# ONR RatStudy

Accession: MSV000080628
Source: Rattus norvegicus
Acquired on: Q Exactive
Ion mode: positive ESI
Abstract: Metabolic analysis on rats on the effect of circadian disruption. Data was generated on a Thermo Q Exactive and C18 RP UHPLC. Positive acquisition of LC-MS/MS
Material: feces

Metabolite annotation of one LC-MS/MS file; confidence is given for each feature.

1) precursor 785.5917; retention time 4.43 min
(357.279,1.000) C24H37O2+
(81.070,0.331) C6H9+
(161.132,0.249) C12H17+
(358.282,0.219)
(135.117,0.177) C10H15+
(221.154,0.114) C14H21O2+
(175.148,0.102) C13H19+
(147.117,0.096) C11H15+
(149.132,0.083) C11H17+
(339.268,0.077) C24H35O+
(189.164,0.077) C14H21+
(215.179,0.074) C16H23+
(95.085,0.073) C7H11+
(275.200,0.073) C18H27O2+
(121.101,0.067)
(247.169,0.062) C16H23O2+
(107.085,0.061) C8H11+
(133.101,0.055) C10H13+
(201.164,0.053) C15H21+
(109.101,0.051) C8H13+
(181.122,0.049) C11H17O2+
(203.179,0.048) C15H23+
(195.138,0.047) C12H19O2+
(243.210,0.044) C18H27+
(119.085,0.044) C9H11+
(163.148,0.044) C12H19+
(93.070,0.042) C7H9+
(207.138,0.039)
(321.257,0.039)
(229.195,0.033)
(105.070,0.032)
-> The ion is C48H81O8+. Class: Steroids and steroid derivatives.
Chance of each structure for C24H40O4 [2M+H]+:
  30% Hyodeoxycholic acid, CC(CCC(=O)O)C1CCC2C3CC(O)C4CC(O)CCC4(C)C3CCC12C
  12% ChenoDeoxyCholic acid, CC(CCC(=O)O)C1CCC2C3C(O)CC4CC(O)CCC4(C)C3CCC12C
  4% CC(CCC(=O)O)C1CCC2C3CCC4CC(O)CCC4(C)C3C(O)CC12C
  54% other

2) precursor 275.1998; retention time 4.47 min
(275.200,1.000) precursor
(135.117,0.269) C10H15+
(95.086,0.257) C7H11+
(133.101,0.253) C10H13+
(147.117,0.225) C11H15+
(161.133,0.206) C12H17+
(121.101,0.178)
(107.086,0.176) C8H11+
(81.070,0.159) C6H9+
(257.190,0.151) C18H25O+ (H2O lost)
(119.085,0.149) C9H11+
(93.070,0.134) C7H9+
(179.107,0.130) C11H15O2+ (C7H12 lost)
(175.148,0.127) C13H19+
(239.179,0.120) C18H23+ (2 H2O lost)
(215.179,0.112) C16H23+ (C2H4O2 lost)
(105.070,0.109) C8H9+
(149.096,0.105) C10H13O+
(109.101,0.101) C8H13+
(243.138,0.094)
(193.122,0.091) C12H17O2+ (C6H10 lost)
(101.060,0.079) C5H9O2+
(99.044,0.074) C5H7O2+
(145.101,0.074) C11H13+
(181.122,0.066) C11H17O2+ (C7H10 lost)
(159.117,0.063) C12H15+
(115.075,0.061) C6H11O2+
(167.107,0.059) C10H15O2+
(215.144,0.055) C15H19O+ (C3H8O lost)
(55.055,0.055) C4H7+
(67.055,0.052) C5H7+
(85.065,0.051) C5H9O+
(183.117,0.051)
(127.075,0.050) C7H11O2+
(153.091,0.045) C9H13O2+
(79.054,0.044) C6H7+
-> The ion is C18H27O2+.

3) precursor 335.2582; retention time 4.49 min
(317.247,1.000) C21H33O2+ (H2O lost)
(149.132,0.985) C11H17+
(107.085,0.391) C8H11+
(135.117,0.388) C10H15+
(299.235,0.340) C21H31O+ (2 H2O lost)
(109.101,0.333) C8H13+
(147.117,0.308) C11H15+
(281.226,0.291) C21H29+ (3 H2O lost)
(335.257,0.285) precursor
(121.101,0.281)
(93.070,0.266)
(81.070,0.262)
(255.210,0.259) C19H27+ (C2H8O3 lost)
(318.250,0.253)
(95.085,0.249) C7H11+
(257.226,0.210) C19H29+ (C2H6O3 lost)
(271.205,0.190)
(161.132,0.186) C12H17+
(145.101,0.182) C11H13+
(159.117,0.160) C12H15+
(235.169,0.154) C15H23O2+
(67.055,0.145)
(217.159,0.145) C15H21O+
(163.112,0.143)
(133.101,0.143) C10H13+
(119.085,0.135) C9H11+
(173.132,0.122) C13H17+
(150.136,0.120)
(123.117,0.117) C9H15+
(175.148,0.114) C13H19+
(167.106,0.109)
(105.070,0.095) C8H9+
(300.239,0.094)
(317.211,0.093)
(149.096,0.093)
(199.148,0.091)
-> C21H34O3, [M+H]+: 11-Keto-pregnanediol or an isomer (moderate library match). CC(O)C1CCC2C3CCC4CC(O)CCC4(C)C3C(=O)CC12C. Class: Steroids and steroid derivatives.

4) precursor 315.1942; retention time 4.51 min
(315.195,1.000) precursor
(269.190,0.417) C19H25O+ (CH2O2 lost)
(60.045,0.409)
(259.169,0.312) C17H23O2+ (C3H4O lost)
(257.153,0.293) C17H21O2+ (C3H6O lost)
(159.117,0.249) C12H15+
(213.164,0.218) C16H21+
(241.195,0.191) C18H25+ (C2H2O3 lost)
(187.112,0.163) C13H15O+
(211.148,0.159) C16H19+
(251.179,0.148) C19H23+ (CH2O2 + H2O lost)
(95.086,0.130) C7H11+
(280.263,0.117)
(171.117,0.107) C13H15+
(81.070,0.105) C6H9+
(185.132,0.100) C14H17+
(67.055,0.095) C5H7+
(270.193,0.093)
(287.200,0.093) C19H27O2+ (CO lost)
(109.101,0.091) C8H13+
(157.101,0.088) C12H13+
(107.085,0.087) C8H11+
(297.183,0.081) C20H25O2+ (H2O lost)
(119.086,0.080) C9H11+
(173.132,0.076) C13H17+
(145.101,0.074) C11H13+
(149.096,0.069) C10H13O+
(213.128,0.069) C15H17O+
(260.173,0.064)
(121.101,0.060)
(195.117,0.059) C15H15+
(105.070,0.058) C8H9+
(133.101,0.058) C10H13+
(93.070,0.057) C7H9+
(69.070,0.057) C5H9+
(258.156,0.054)
-> The ion is C20H27O3+.

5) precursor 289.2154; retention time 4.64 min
(173.132,1.000) C13H17+
(175.148,0.501) C13H19+
(199.148,0.337) C15H19+ (C4H10O2 lost)
(243.211,0.332) C18H27+ (CH2O2 lost)
(149.096,0.319) C10H13O+
(109.101,0.297) C8H13+
(185.132,0.259) C14H17+
(133.101,0.255) C10H13+
(289.216,0.252) precursor
(197.132,0.214)
(271.205,0.212) C19H27O+ (H2O lost)
(145.101,0.204) C11H13+
(99.044,0.190) C5H7O2+
(95.086,0.186) C7H11+
(187.148,0.182) C14H19+
(127.112,0.175) C8H15O+
(143.085,0.165) C11H11+
(107.085,0.159) C8H11+
(81.070,0.156) C6H9+
(159.117,0.153) C12H15+
(174.136,0.151)
(147.117,0.145) C11H15+
(161.132,0.142) C12H17+
(131.086,0.138) C10H11+
(135.117,0.135) C10H15+
(71.049,0.129) C4H7O+
(105.070,0.125) C8H9+
(253.195,0.125) C19H25+ (2 H2O lost)
(93.070,0.123) C7H9+
(201.164,0.116) C15H21+ (C4H8O2 lost)
(119.086,0.111) C9H11+
(163.148,0.106) C12H19+
(175.112,0.098) C12H15O+
(157.101,0.097) C12H13+
(121.101,0.094)
(213.164,0.090) C16H21+ (C3H8O2 lost)
-> The ion is C19H29O2+.

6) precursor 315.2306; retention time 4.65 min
(315.232,1.000) precursor
(189.127,0.802) C13H17O+
(85.065,0.498) C5H9O+
(269.190,0.259) C19H25O+ (C2H6O lost)
(297.220,0.243) C21H29O+ (H2O lost)
(149.096,0.239) C10H13O+
(175.112,0.197) C12H15O+
(187.112,0.191) C13H15O+
(95.086,0.180) C7H11+
(81.070,0.161) C6H9+
(215.143,0.139) C15H19O+
(109.101,0.137) C8H13+
(190.130,0.109)
(121.101,0.107)
(223.148,0.103)
(251.179,0.098) C19H23+ (C2H8O2 lost)
(135.117,0.094) C10H15+
(107.085,0.091) C8H11+
(205.122,0.088) C13H17O2+
(203.143,0.078) C14H19O+
(159.117,0.077) C12H15+
(67.055,0.075) C5H7+
(123.117,0.071) C9H15+
(279.237,0.070)
(145.101,0.070) C11H13+
(133.101,0.069) C10H13+
(147.117,0.067) C11H15+
(93.070,0.065) C7H9+
(298.222,0.064)
(201.127,0.062) C14H17O+
(227.143,0.062) C16H19O+ (C5H12O lost)
(279.204,0.062)
(270.193,0.058)
(119.085,0.054) C9H11+
(297.185,0.054)
(147.080,0.053) C10H11O+
-> The ion is C21H31O2+.

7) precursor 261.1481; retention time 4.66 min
(261.148,1.000) precursor
(201.127,0.342) C14H17O+ (C2H4O2 lost)
(243.138,0.217) C16H19O2+ (H2O lost)
(215.143,0.169) C15H19O+ (CH2O2 lost)
(119.085,0.141) C9H11+
(147.080,0.135) C10H11O+
(225.130,0.125)
(173.132,0.097) C13H17+ (C3H4O3 lost)
(99.044,0.077) C5H7O2+
(197.132,0.077) C15H17+ (CH2O2 + H2O lost)
(135.080,0.076) C9H11O+
(95.049,0.068) C6H7O+
(123.080,0.067) C8H11O+
(95.085,0.065) C7H11+
(183.117,0.062) C14H15+ (C2H6O3 lost)
(202.130,0.062)
(121.065,0.061) C8H9O+
(173.096,0.056) C12H13O+ (C4H8O2 lost)
(97.065,0.055) C6H9O+
(199.112,0.051) C14H15O+ (C2H6O2 lost)
(159.117,0.046) C12H15+
(187.112,0.043) C13H15O+ (C3H6O2 lost)
(161.096,0.041) C11H13O+
(157.101,0.039) C12H13+
(244.141,0.039)
(145.101,0.037) C11H13+
(187.148,0.037) C14H19+ (C2H2O3 lost)
(81.070,0.037) C6H9+
(107.085,0.037) C8H11+
(149.096,0.036) C10H13O+
(133.101,0.033) C10H13+
(93.070,0.033) C7H9+
(105.070,0.032) C8H9+
(148.088,0.032)
(113.060,0.032) C6H9O2+
(71.049,0.032) C4H7O+
-> The ion is C16H21O3+.

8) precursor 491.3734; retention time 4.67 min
(473.363,1.000) C30H49O4+ (H2O lost)
(109.101,0.599) C8H13+
(121.101,0.547)
(140.068,0.526)
(95.086,0.510) C7H11+
(81.070,0.459) C6H9+
(107.085,0.401) C8H11+
(474.368,0.377)
(491.377,0.360) precursor
(135.117,0.355) C10H15+
(165.091,0.305) C10H13O2+
(233.154,0.287) C15H21O2+
(147.117,0.286) C11H15+
(149.096,0.285)
(123.117,0.284) C9H15+
(93.070,0.270) C7H9+
(133.101,0.253) C10H13+
(119.085,0.249) C9H11+
(69.070,0.239) C5H9+
(145.101,0.236) C11H13+
(149.132,0.224) C11H17+
(455.359,0.223)
(85.065,0.212)
(161.132,0.207) C12H17+
(159.117,0.206) C12H15+
(125.096,0.205)
(173.132,0.202) C13H17+
(105.070,0.188) C8H9+
(137.096,0.169)
(83.086,0.156) C6H11+
(67.055,0.142) C5H7+
(187.148,0.130) C14H19+
(157.101,0.128) C12H13+
(99.080,0.126) C6H11O+
(175.148,0.120) C13H19+
(151.112,0.117) C10H15O+
-> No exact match. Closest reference: Panaxatriol, CC1(C)CCCC(C)(C2CCC3(C)C2C(O)CC2C4(C)CCC(O)C(C)(C)C4C(O)CC23C)O1 ([M+H-H2O]+ 459.3833), shifted by +31.9898 (+O2). Ion formula C30H51O5+. The scaffold is a hypothesis.

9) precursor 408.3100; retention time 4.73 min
(309.257,1.000) C23H33+ (CH9NO4 lost)
(373.274,0.777) C24H37O3+ (H2O + NH3 lost)
(355.263,0.773) C24H35O2+ (2 H2O + NH3 lost)
(145.101,0.363) C11H13+
(310.260,0.260)
(337.252,0.250) C24H33O+ (H9NO3 lost)
(356.266,0.223)
(374.277,0.222)
(391.284,0.221) C24H39O4+ (NH3 lost)
(149.132,0.144) C11H17+
(215.180,0.109) C16H23+
(319.241,0.078)
(199.148,0.073) C15H19+
(338.255,0.072)
(201.164,0.072) C15H21+
(147.117,0.068) C11H15+
(213.164,0.065) C16H21+
(107.085,0.063) C8H11+
(392.288,0.061)
(109.101,0.060) C8H13+
(245.153,0.056)
(161.132,0.051) C12H17+
(95.086,0.050) C7H11+
(227.179,0.048)
(81.070,0.047) C6H9+
(159.117,0.047) C12H15+
(121.101,0.046)
(146.104,0.044)
(255.174,0.040)
(119.085,0.038) C9H11+
(163.148,0.036) C12H19+
(327.268,0.036)
(133.101,0.035) C10H13+
(135.117,0.034) C10H15+
(227.144,0.034)
(259.169,0.033)
-> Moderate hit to 12-Ketolithocholic acid, O=C1CC2C(CCC3CC(O)CCC32C)C2CCC(C(C)CCC(=O)O)C12C; C24H38O4 as [M+NH4]+. The formula is firmer than the structure. Compound class: Steroids and steroid derivatives.

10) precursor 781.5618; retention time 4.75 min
(373.274,1.000) C24H37O3+
(309.257,0.977) C23H33+
(355.263,0.803) C24H35O2+
(293.247,0.343) C19H33O2+
(391.284,0.342) C24H39O4+
(145.101,0.317) C11H13+
(337.252,0.243) C24H33O+
(374.277,0.214)
(310.260,0.186)
(356.267,0.166)
(95.086,0.138) C7H11+
(149.132,0.135) C11H17+
(81.070,0.128) C6H9+
(109.101,0.088) C8H13+
(215.179,0.084) C16H23+
(319.242,0.082) C24H31+
(327.268,0.075) C23H35O+
(392.288,0.070)
(201.164,0.069) C15H21+
(161.133,0.065) C12H17+
(213.164,0.063) C16H21+
(199.148,0.060) C15H19+
(67.055,0.058) C5H7+
(107.086,0.058) C8H11+
(147.117,0.057) C11H15+
(123.117,0.053) C9H15+
(245.154,0.050) C16H21O2+
(261.221,0.048) C18H29O+
(338.255,0.047)
(121.101,0.046)
(135.117,0.046) C10H15+
(159.117,0.046) C12H15+
(163.148,0.045) C12H19+
(243.211,0.043) C18H27+
(173.133,0.039)
(255.174,0.037)
-> The ion is C48H77O8+. Class: Steroids and steroid derivatives.

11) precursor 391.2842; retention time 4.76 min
(309.257,1.000) C23H33+ (CH6O4 lost)
(355.263,0.664) C24H35O2+ (2 H2O lost)
(145.101,0.459) C11H13+
(373.274,0.302) C24H37O3+ (H2O lost)
(310.260,0.263)
(337.252,0.236) C24H33O+ (3 H2O lost)
(149.132,0.196) C11H17+
(356.267,0.176)
(215.180,0.173) C16H23+
(327.268,0.131) C23H35O+ (CH2O2 + H2O lost)
(199.148,0.109) C15H19+
(147.117,0.108) C11H15+
(201.164,0.104) C15H21+
(161.132,0.103) C12H17+
(213.164,0.099) C16H21+
(107.085,0.098) C8H11+
(374.277,0.094)
(81.070,0.090) C6H9+
(159.117,0.087) C12H15+
(319.241,0.080) C24H31+ (H8O4 lost)
(109.101,0.077) C8H13+
(95.086,0.076) C7H11+
(121.101,0.072)
(245.153,0.071) C16H21O2+
(338.256,0.071)
(119.085,0.071) C9H11+
(227.179,0.065) C17H23+
(133.101,0.061) C10H13+
(146.104,0.056)
(135.117,0.054) C10H15+
(105.070,0.052) C8H9+
(163.148,0.050) C12H19+
(93.070,0.043) C7H9+
(131.085,0.042) C10H11+
(187.148,0.041) C14H19+
(259.169,0.040) C17H23O2+
-> 12-Ketolithocholic acid, C24H38O4, [M+H]+, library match (level 2). SMILES CC(CCC(=O)O)C1CCC2C3CCC4CC(O)CCC4(C)C3CC(=O)C12C. Class: Lipids and lipid-like molecules / Steroids and steroid derivatives. Possibly an in-source product of 9.

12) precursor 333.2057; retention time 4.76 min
(287.200,1.000) C19H27O2+ (CH2O2 lost)
(333.205,0.660) precursor
(269.190,0.554) C19H25O+ (CH2O2 + H2O lost)
(149.132,0.460) C11H17+
(315.195,0.458) C20H27O3+ (H2O lost)
(297.185,0.290) C20H25O2+ (2 H2O lost)
(135.117,0.281) C10H15+
(107.086,0.279) C8H11+
(109.101,0.251) C8H13+
(147.117,0.250) C11H15+
(81.069,0.245) C6H9+
(241.195,0.240) C18H25+ (C2H4O4 lost)
(121.101,0.238)
(133.101,0.238) C10H13+
(95.085,0.238) C7H11+
(153.091,0.234) C9H13O2+
(288.203,0.217)
(211.148,0.177) C16H19+
(93.070,0.177) C7H9+
(213.163,0.164) C16H21+
(159.117,0.162) C12H15+
(193.122,0.145) C12H17O2+
(119.086,0.133) C9H11+
(179.107,0.129) C11H15O2+
(316.198,0.129)
(270.193,0.122)
(149.096,0.120) C10H13O+
(165.091,0.118) C10H13O2+
(135.080,0.118) C9H11O+
(205.122,0.110) C13H17O2+
(131.086,0.109) C10H11+
(105.070,0.108) C8H9+
(147.080,0.103) C10H11O+
(259.169,0.103) C17H23O2+ (C3H6O2 lost)
(173.132,0.102) C13H17+
(171.117,0.094) C13H15+
-> Ion C20H29O4+, likely [M+H]+ of C20H28O4; structure open.
Chance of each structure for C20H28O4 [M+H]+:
  26% pinusolidic acid, C=C1CCC2C(C)(C(=O)O)CCCC2(C)C1CCC1=CCOC1=O
  7% CC1CCC2C3(C)CCCC2(OC3=O)C1(C)CCC1=CC(=O)OC1
  67% other

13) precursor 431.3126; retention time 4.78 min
(95.085,1.000) C7H11+
(395.293,0.993) C27H39O2+ (2 H2O lost)
(413.304,0.840) C27H41O3+ (H2O lost)
(81.070,0.807) C6H9+
(109.101,0.732) C8H13+
(107.085,0.676) C8H11+
(121.101,0.655)
(145.101,0.575) C11H13+
(147.117,0.541) C11H15+
(431.316,0.535) precursor
(119.085,0.524) C9H11+
(159.117,0.492) C12H15+
(135.117,0.441) C10H15+
(161.133,0.420) C12H17+
(123.117,0.417) C9H15+
(69.070,0.408) C5H9+
(133.101,0.406) C10H13+
(135.080,0.385) C9H11O+
(175.112,0.369) C12H15O+
(93.070,0.359) C7H9+
(396.296,0.339)
(149.132,0.333) C11H17+
(149.096,0.330) C10H13O+
(83.086,0.324) C6H11+
(105.070,0.324) C8H9+
(377.282,0.314) C27H37O+ (3 H2O lost)
(97.101,0.301) C7H13+
(279.233,0.290) C18H31O2+
(287.200,0.275) C19H27O2+
(67.055,0.267) C5H7+
(414.306,0.265)
(157.101,0.260) C12H13+
(173.132,0.260) C13H17+
(161.096,0.245) C11H13O+
(131.085,0.240) C10H11+
(113.096,0.239) C7H13O+
-> The ion is C27H43O4+. Class: Steroids and steroid derivatives.

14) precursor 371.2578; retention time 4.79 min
(147.117,1.000) C11H15+
(325.252,0.960) C23H33O+ (CH2O2 lost)
(371.258,0.350) precursor
(145.101,0.346) C11H13+
(326.255,0.263)
(353.247,0.227) C24H33O2+ (H2O lost)
(307.241,0.175) C23H31+ (CH2O2 + H2O lost)
(335.236,0.147) C24H31O+ (2 H2O lost)
(199.148,0.147) C15H19+
(211.148,0.128) C16H19+
(161.133,0.118) C12H17+
(148.120,0.114)
(187.037,0.113)
(165.127,0.105) C11H17O+
(159.117,0.103) C12H15+
(133.101,0.100) C10H13+
(213.164,0.099) C16H21+
(119.085,0.089) C9H11+
(107.086,0.082) C8H11+
(105.070,0.081) C8H9+
(197.132,0.075) C15H17+
(95.086,0.071) C7H11+
(354.251,0.067)
(109.101,0.060) C8H13+
(81.070,0.059) C6H9+
(121.101,0.055)
(243.138,0.054) C16H19O2+
(93.070,0.053) C7H9+
(308.244,0.050)
(173.132,0.046) C13H17+
(185.132,0.046) C14H17+
(336.240,0.041)
(146.104,0.040)
(157.101,0.040)
(171.117,0.039)
(169.101,0.039)
-> The ion is C24H35O3+. Class: Steroids and steroid derivatives.

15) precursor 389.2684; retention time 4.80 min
(325.252,1.000) C23H33O+ (CH2O2 + H2O lost)
(147.117,0.736) C11H15+
(371.258,0.586) C24H35O3+ (H2O lost)
(326.255,0.282)
(353.247,0.279) C24H33O2+ (2 H2O lost)
(145.101,0.269) C11H13+
(372.262,0.174)
(335.237,0.145) C24H31O+ (3 H2O lost)
(307.241,0.142) C23H31+ (CH6O4 lost)
(213.164,0.125) C16H21+
(199.148,0.109) C15H19+
(161.132,0.101) C12H17+
(165.127,0.092) C11H17O+
(354.251,0.088)
(211.148,0.084) C16H19+
(133.101,0.081) C10H13+
(148.120,0.080)
(159.117,0.078) C12H15+
(107.085,0.068) C8H11+
(119.086,0.065) C9H11+
(105.070,0.060) C8H9+
(197.132,0.059) C15H17+
(157.101,0.051) C12H13+
(229.158,0.050) C16H21O+
(95.086,0.048) C7H11+
(109.101,0.045) C8H13+
(121.101,0.043)
(231.175,0.043) C16H23O+
(243.138,0.041) C16H19O2+
(336.240,0.040)
(308.245,0.040)
(185.132,0.038)
(93.070,0.033)
(225.164,0.032)
(81.070,0.032)
(173.132,0.031)
-> The ion is C24H37O4+. Class: Steroids and steroid derivatives.

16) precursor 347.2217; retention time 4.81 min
(165.091,1.000) C10H13O2+
(203.107,0.527) C13H15O2+
(329.211,0.286) C21H29O3+ (H2O lost)
(347.222,0.193) precursor
(311.200,0.154) C21H27O2+ (2 H2O lost)
(205.122,0.134) C13H17O2+
(177.091,0.130) C11H13O2+
(217.122,0.121) C14H17O2+
(177.127,0.117) C12H17O+
(166.094,0.114)
(149.096,0.111) C10H13O+
(191.106,0.099) C12H15O2+
(189.091,0.090) C12H13O2+
(81.070,0.085) C6H9+
(330.214,0.080)
(159.117,0.080) C12H15+
(175.112,0.079) C12H15O+
(95.086,0.074) C7H11+
(199.112,0.073) C14H15O+
(204.110,0.067)
(93.070,0.066) C7H9+
(107.086,0.066) C8H11+
(231.138,0.055) C15H19O2+
(135.117,0.053) C10H15+
(189.127,0.051) C13H17O+
(69.070,0.050) C5H9+
(319.190,0.049) C19H27O4+ (C2H4 lost)
(147.117,0.044) C11H15+
(163.112,0.043) C11H15O+
(187.111,0.041) C13H15O+
(149.132,0.040)
(151.075,0.036)
(312.203,0.035)
(109.101,0.034)
(121.101,0.034)
(301.216,0.033)
-> The ion is C21H31O4+.

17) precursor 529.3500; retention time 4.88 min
(529.354,1.000) precursor
(511.341,0.213) C30H48NaO5+ (H2O lost)
(81.070,0.114) C6H9+
(95.086,0.102) C7H11+
(109.101,0.095) C8H13+
(221.154,0.075) C14H21O2+
(512.346,0.073)
(93.070,0.072) C7H9+
(121.101,0.069)
(107.086,0.066) C8H11+
(161.133,0.057) C12H17+
(133.101,0.056) C10H13+
(123.080,0.052) C8H11O+
(69.070,0.052) C5H9+
(207.100,0.052) C10H16NaO3+
(119.085,0.051) C9H11+
(147.117,0.050) C11H15+
(67.055,0.050) C5H7+
(135.117,0.046) C10H15+
(99.080,0.045) C6H11O+
(149.096,0.044) C10H13O+
(493.326,0.043)
(140.068,0.042)
(105.070,0.041) C8H9+
(345.239,0.041) C20H34NaO3+
(447.346,0.040)
(191.105,0.038) C10H16NaO2+
(361.234,0.037)
(71.086,0.036) C5H11+
(327.229,0.036) C20H32NaO2+
(137.096,0.036) C9H13O+
(83.086,0.036) C6H11+
(125.096,0.035) C8H13O+
(131.086,0.035) C10H11+
(123.117,0.034) C9H15+
(139.112,0.034) C9H15O+
-> Ion C30H50NaO6+, likely [M+Na]+ of C30H50O6; structure open.
Chance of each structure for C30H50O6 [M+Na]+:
  5% CC(=CC1C(C(C)=CCC(O)CC(O)C(C)CC(C)C)C(C)=CC2(C)C(O)CC(O)C(C)C12)C(=O)O (in silico)
  3% Levantilide B, CCC(=O)CCCC1OC(=O)C=CC=CCC(O)CC(O)C(C)C(O)C(C)CC(C)=CC(C)CC1C
  3% CC(=CC1C(C(C)=CCC(O)CC(O)C(C)CC(C)C)C(C)=CC2(C)C(O)C(O)CC(C)C12)C(=O)O (in silico)
  89% other

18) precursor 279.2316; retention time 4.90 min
(81.070,1.000) C6H9+
(95.086,0.968) C7H11+
(279.231,0.765) precursor
(67.055,0.672) C5H7+
(149.023,0.556)
(109.101,0.525) C8H13+
(121.101,0.327)
(93.070,0.323) C7H9+
(69.070,0.319) C5H9+
(107.086,0.304) C8H11+
(135.117,0.303) C10H15+
(123.117,0.296) C9H15+
(57.070,0.262) C4H9+
(79.054,0.180) C6H7+
(261.221,0.177) C18H29O+ (H2O lost)
(133.101,0.172) C10H13+
(147.117,0.170) C11H15+
(149.133,0.169) C11H17+
(137.132,0.166) C10H17+
(83.086,0.164) C6H11+
(119.085,0.152) C9H11+
(71.086,0.147) C5H11+
(55.055,0.147) C4H7+
(145.101,0.135) C11H13+
(97.101,0.132) C7H13+
(99.081,0.132) C6H11O+
(261.185,0.125)
(131.085,0.122) C10H11+
(173.132,0.119)
(97.065,0.114) C6H9O+
(105.070,0.113) C8H9+
(91.054,0.107) C7H7+
(149.097,0.104) C10H13O+
(159.117,0.103)
(96.089,0.098)
(151.112,0.094) C10H15O+
-> The ion is C18H31O2+. Class: Fatty Acyls.
